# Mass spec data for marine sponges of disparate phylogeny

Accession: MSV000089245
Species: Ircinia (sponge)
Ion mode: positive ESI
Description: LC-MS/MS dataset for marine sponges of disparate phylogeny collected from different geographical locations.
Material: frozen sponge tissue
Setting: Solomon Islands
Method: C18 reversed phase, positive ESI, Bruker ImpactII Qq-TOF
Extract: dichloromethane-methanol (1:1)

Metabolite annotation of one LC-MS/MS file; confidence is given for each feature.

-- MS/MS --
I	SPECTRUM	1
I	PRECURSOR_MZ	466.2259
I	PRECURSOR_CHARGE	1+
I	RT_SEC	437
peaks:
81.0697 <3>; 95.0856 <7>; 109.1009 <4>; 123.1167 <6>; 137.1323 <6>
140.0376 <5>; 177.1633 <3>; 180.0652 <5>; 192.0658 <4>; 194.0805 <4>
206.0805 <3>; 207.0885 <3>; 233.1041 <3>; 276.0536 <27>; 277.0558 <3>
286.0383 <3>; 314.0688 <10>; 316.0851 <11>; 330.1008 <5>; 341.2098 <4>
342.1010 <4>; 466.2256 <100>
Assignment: C24H36NO6S+; most likely C24H35NO6S as [M+H]+. No structure assigned.
Chance of each structure for C24H35NO6S [M+H]+: CC(=CCC1=C(O)C(=O)C=C(N(C)CCS(=O)(=O)O)C1=O)CCC1(C)CCC=C(C)C1C (in silico): 10%; not listed: 90%

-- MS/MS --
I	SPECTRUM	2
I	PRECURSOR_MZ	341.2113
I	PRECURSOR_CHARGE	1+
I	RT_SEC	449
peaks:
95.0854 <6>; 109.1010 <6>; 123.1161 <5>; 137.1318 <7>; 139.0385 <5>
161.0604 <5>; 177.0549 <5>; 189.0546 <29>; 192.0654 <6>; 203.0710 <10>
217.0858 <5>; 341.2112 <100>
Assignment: Composition C22H29O3+; not identified further.

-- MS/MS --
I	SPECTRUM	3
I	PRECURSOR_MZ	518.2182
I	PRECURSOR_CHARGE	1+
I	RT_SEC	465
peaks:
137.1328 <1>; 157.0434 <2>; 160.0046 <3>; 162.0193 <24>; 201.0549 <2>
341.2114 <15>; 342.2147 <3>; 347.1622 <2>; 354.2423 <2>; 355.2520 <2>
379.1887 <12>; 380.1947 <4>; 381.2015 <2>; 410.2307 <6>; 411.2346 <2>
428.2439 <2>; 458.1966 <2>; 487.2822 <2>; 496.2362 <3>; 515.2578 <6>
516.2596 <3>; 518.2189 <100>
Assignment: C25H37NNaO7S+; most likely C25H37NO7S as [M+Na]+. No structure assigned.

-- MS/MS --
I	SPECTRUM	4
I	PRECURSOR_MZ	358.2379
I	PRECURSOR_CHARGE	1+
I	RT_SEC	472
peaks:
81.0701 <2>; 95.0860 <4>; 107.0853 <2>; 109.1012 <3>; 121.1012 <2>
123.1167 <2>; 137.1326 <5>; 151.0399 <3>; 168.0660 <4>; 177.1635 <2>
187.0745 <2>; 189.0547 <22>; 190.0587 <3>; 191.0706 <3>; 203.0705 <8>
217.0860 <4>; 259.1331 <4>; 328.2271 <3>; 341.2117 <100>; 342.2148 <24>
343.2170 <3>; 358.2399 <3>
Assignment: Peaks explained: 341.2117 C22H29O3+, 259.1331 C16H19O3+, 203.0705 C12H11O3+, 189.0547 C11H9O3+. Tentative composition C22H32NO3+.

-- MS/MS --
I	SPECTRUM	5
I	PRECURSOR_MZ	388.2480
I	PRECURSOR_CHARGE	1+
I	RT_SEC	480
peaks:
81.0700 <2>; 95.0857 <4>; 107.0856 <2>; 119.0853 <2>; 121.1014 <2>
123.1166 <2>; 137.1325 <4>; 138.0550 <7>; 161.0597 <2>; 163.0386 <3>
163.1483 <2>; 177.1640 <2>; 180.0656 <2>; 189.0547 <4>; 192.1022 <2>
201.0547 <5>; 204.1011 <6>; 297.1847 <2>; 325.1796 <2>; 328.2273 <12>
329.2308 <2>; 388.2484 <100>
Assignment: Composition C23H34NO4+; not identified further.

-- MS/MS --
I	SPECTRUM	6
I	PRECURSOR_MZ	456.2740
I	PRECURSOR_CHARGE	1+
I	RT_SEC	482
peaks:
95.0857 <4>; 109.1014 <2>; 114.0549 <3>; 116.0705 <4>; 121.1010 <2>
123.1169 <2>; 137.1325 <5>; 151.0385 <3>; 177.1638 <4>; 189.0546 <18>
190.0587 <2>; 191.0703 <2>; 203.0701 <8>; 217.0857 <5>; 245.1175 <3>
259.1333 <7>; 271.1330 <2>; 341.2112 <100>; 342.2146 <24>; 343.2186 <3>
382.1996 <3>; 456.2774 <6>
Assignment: Main product ions: 341.2112 C22H29O3+, 203.0701 C12H11O3+, 189.0546 C11H9O3+. Composition C27H38NO5+; not identified further.

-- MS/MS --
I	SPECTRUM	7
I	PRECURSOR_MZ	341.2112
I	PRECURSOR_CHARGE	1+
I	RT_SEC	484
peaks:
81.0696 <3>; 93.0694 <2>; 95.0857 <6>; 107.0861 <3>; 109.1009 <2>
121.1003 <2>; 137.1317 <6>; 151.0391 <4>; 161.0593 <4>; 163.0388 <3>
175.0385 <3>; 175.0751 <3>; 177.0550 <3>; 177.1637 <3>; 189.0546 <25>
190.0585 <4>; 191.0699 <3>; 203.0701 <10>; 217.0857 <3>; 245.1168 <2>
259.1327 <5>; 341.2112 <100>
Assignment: Composition C22H29O3+; not identified further.
Chance of each structure for C22H28O3 [M+H]+: Piperochromenoic acid, CC(C)=CCCC(C)=CCCC1(C)C=Cc2cc(C(=O)O)ccc2O1: 6%; CC(C)=CCCC(C)=CCCC1(C)C=Cc2c(O)ccc(C=O)c2O1: 5%; CC(C)=CCCC(C)=CCCC(C)c1cc2cc3c(cc2o1)OCO3: 3%; not listed: 86%

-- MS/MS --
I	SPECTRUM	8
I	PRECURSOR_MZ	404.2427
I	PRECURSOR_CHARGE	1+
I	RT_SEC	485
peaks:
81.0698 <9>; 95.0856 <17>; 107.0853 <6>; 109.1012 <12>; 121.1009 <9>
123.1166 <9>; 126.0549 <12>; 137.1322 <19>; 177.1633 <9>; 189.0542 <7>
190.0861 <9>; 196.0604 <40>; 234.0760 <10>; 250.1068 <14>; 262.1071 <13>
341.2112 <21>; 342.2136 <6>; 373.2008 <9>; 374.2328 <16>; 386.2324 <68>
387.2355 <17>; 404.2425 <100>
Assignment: Main product ions: 386.2324 C23H32NO4+, 341.2112 C22H29O3+, 196.0604 C9H10NO4+. C23H34NO5+; most likely C23H33NO5 as [M+H]+. No structure assigned.

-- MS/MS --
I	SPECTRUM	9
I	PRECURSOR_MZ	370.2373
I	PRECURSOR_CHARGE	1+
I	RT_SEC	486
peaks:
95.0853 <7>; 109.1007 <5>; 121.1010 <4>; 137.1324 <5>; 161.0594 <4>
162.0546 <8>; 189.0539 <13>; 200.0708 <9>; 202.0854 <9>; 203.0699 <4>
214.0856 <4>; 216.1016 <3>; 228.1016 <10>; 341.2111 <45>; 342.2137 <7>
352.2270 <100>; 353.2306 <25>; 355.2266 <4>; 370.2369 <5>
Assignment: Main product ions: 352.2270 C23H30NO2+, 341.2111 C22H29O3+. C23H32NO3+; most likely C23H31NO3 as [M+H]+. No structure assigned.

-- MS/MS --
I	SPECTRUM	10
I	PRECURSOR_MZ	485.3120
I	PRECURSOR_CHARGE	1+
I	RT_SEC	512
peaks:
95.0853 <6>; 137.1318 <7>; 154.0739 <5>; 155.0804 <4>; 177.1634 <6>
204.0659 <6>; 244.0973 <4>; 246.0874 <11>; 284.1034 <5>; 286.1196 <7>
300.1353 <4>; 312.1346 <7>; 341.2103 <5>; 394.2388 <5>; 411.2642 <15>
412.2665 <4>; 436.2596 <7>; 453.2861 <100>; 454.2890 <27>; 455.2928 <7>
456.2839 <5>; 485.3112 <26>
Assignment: Fragment formulas: 453.2861 C26H37N4O3+, 411.2642 C25H35N2O3+. C27H41N4O4+; most likely C27H40N4O4 as [M+H]+. No structure assigned.

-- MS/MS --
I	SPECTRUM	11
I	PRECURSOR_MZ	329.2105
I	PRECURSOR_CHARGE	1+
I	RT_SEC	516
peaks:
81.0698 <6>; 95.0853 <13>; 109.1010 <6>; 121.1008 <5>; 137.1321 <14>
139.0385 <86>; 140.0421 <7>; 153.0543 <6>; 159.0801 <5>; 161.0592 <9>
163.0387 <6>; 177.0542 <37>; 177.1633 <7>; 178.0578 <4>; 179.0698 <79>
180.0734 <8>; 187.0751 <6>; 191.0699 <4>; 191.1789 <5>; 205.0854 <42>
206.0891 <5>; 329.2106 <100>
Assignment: Composition C21H29O3+; not identified further.

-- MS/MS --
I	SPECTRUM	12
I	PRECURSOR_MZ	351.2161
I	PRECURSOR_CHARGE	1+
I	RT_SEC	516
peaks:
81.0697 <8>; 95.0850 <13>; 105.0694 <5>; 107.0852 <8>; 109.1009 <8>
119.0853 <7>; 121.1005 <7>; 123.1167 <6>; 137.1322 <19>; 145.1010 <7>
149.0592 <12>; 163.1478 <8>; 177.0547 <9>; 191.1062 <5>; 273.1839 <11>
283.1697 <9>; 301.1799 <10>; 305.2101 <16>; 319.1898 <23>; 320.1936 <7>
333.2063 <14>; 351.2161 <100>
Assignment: Fragment formulas: 333.2063 C20H29O4+, 319.1898 C19H27O4+, 305.2101 C19H29O3+. Composition C20H31O5+; not identified further.

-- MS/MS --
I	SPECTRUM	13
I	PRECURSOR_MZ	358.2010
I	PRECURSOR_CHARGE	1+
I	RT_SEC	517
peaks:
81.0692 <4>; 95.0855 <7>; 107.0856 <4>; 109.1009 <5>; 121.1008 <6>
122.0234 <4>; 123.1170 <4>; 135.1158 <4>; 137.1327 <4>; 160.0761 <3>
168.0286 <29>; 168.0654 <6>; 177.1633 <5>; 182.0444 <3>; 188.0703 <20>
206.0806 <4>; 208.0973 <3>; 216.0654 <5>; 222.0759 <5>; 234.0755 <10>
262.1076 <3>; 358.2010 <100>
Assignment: Composition C21H28NO4+; not identified further.

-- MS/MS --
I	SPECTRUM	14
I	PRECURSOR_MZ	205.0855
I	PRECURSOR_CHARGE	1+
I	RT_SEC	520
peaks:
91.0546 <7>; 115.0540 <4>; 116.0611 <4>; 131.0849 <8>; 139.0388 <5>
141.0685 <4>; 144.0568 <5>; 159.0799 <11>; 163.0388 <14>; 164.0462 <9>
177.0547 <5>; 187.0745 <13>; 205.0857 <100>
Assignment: Composition C12H13O3+; not identified further.

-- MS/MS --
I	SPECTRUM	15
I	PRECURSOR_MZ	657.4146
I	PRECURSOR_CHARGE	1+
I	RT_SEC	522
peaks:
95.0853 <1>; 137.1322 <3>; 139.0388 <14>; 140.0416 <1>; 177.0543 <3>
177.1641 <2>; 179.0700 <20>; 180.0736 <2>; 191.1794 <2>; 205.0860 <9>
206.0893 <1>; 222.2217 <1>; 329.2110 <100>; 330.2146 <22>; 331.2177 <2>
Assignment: Composition C42H57O6+; not identified further.

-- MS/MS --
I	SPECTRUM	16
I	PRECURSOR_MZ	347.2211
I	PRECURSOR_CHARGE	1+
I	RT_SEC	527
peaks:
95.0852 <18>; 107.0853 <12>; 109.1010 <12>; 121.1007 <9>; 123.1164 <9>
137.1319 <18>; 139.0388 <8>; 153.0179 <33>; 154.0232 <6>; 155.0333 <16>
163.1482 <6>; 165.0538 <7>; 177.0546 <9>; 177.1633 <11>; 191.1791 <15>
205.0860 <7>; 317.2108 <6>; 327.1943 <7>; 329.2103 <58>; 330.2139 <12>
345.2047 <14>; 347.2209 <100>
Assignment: C21H31O4+; most likely C21H30O4 as [M+H]+. No structure assigned.
Chance of each structure for C21H30O4 [M+H]+: CC1CCC2C(C)(C)CCCC2(C)C1=Cc1c(O)c(O)cc(O)c1O: 9%; CC1(C)CCCC2(C)C1CCC1(C)Oc3cc(O)c(O)cc3C(O)C12: 4%; not listed: 87%

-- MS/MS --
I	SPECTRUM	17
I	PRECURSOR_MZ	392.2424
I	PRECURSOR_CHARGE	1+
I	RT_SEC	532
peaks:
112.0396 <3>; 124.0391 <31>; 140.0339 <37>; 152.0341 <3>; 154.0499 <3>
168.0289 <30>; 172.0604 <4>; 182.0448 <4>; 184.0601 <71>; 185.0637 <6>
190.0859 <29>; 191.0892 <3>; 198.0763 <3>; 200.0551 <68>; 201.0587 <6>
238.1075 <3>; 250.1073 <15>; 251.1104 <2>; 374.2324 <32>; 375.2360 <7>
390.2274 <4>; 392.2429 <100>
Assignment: Assigned ions: 374.2324 C22H32NO4+, 200.0551 C8H10NO5+, 184.0601 C8H10NO4+, 140.0339 C6H6NO3+. Tentative composition C22H34NO5+.

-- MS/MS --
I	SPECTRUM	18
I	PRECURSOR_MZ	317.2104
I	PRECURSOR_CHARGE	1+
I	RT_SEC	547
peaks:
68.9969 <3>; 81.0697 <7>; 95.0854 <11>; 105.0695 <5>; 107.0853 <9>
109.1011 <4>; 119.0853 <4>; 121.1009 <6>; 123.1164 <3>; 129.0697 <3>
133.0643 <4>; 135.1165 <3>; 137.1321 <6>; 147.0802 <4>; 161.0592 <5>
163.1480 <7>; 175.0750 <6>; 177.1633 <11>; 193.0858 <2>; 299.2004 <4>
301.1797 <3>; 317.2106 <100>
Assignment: Composition C20H29O3+; not identified further.

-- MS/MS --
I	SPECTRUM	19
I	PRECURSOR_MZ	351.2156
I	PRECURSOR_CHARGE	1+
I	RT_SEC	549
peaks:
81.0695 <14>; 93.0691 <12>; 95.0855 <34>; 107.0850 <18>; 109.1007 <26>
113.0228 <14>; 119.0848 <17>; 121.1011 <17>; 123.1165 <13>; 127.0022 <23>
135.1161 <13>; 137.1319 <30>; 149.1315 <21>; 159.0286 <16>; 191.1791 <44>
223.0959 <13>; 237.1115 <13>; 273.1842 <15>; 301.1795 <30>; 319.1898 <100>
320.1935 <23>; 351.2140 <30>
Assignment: C20H31O5+; most likely C20H30O5 as [M+H]+. No structure assigned.

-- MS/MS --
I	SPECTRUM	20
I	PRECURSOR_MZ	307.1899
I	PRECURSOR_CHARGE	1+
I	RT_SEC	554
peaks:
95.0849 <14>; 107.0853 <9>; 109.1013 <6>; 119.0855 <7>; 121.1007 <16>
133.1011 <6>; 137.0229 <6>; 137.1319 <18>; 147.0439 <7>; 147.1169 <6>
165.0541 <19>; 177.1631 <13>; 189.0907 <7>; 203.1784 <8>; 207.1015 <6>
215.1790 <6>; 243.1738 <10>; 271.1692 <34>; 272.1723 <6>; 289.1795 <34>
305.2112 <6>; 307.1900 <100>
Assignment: Composition C18H27O4+; not identified further.

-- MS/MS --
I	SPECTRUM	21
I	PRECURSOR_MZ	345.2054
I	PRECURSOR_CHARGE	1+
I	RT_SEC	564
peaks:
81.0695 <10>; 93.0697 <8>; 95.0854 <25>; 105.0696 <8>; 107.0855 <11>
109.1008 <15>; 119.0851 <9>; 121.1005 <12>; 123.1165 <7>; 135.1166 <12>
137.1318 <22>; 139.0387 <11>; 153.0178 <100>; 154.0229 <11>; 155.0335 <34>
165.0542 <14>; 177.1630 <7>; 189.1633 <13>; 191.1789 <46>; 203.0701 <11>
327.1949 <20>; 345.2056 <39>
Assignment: Composition C21H29O4+; not identified further.

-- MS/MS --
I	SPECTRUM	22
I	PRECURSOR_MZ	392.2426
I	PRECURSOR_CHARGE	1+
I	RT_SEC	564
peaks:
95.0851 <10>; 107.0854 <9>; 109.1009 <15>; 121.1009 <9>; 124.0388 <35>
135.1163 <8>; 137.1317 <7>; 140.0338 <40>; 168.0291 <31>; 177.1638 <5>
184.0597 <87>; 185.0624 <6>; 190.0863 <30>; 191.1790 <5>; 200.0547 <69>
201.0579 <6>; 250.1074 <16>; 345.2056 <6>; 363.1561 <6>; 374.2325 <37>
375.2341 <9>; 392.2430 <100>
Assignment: C22H34NO5+; most likely C22H33NO5 as [M+H]+. No structure assigned.

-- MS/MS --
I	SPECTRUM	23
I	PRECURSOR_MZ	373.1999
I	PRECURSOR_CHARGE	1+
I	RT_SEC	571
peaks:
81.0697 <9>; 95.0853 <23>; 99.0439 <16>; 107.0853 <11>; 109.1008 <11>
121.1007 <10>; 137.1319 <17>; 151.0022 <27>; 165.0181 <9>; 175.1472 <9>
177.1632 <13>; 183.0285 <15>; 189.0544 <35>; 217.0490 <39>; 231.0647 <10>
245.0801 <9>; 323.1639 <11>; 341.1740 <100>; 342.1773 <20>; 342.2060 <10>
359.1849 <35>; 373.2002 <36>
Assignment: Composition C22H29O5+; not identified further.

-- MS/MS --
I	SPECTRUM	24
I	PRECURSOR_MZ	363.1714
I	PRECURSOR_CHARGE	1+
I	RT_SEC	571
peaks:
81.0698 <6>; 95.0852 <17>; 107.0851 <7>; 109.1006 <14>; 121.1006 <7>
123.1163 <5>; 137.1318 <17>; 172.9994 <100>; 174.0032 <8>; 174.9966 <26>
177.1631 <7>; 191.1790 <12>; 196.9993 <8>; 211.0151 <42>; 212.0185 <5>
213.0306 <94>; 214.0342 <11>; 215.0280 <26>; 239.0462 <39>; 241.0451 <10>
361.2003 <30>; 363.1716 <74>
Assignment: Composition C21H28ClO3+; not identified further.

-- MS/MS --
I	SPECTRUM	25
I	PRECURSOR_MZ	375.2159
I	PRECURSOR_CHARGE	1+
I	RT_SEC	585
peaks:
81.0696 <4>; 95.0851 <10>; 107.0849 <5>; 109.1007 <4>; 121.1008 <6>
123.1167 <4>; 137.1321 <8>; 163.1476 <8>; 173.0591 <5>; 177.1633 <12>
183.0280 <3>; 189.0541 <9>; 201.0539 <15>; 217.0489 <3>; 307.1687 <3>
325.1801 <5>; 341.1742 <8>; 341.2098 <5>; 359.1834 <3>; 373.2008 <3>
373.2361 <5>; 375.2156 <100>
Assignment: C22H31O5+; most likely C22H30O5 as [M+H]+. No structure assigned.
